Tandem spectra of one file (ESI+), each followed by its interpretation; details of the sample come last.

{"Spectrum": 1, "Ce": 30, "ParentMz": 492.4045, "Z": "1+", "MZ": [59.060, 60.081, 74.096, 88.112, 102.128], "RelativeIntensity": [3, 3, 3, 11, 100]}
Peaks explained: 102.128 C6H16N+, 88.112 C5H14N+. Best ion formula, uncertain: C30H54NO4+. Retention 19.6 min.

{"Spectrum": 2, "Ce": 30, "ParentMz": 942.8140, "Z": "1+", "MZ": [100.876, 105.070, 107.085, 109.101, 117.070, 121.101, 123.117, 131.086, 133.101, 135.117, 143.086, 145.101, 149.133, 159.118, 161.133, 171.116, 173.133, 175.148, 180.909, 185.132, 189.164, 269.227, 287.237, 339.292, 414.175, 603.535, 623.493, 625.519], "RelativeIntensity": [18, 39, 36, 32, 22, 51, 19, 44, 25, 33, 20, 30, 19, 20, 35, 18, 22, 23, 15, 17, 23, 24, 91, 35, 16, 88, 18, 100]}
Fragments: 625.519 C41H69O4+, 287.237 C20H31O+. Ion formula C59H108NO7+; adduct and structure open. Likely class: Glycerolipids. Retention 19.6 min.

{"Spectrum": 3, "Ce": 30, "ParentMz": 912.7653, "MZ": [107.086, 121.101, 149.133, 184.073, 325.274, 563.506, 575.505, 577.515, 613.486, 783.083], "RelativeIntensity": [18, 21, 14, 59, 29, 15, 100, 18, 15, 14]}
Unknown. Retention 19.6 min.

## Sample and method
Species: Caenorhabditis elegans
Mass spectrometer: Thermo Orbitrap ID-X Tribrid
Sample metadata: material: whole worms (day 1 adults); genotype: wild type; method: positive mode lipidomics, C18; medium: NGM plates with OP50, 51 mM NaCl; time: day 1 adult; sample source: C.Elegans tissue
Project: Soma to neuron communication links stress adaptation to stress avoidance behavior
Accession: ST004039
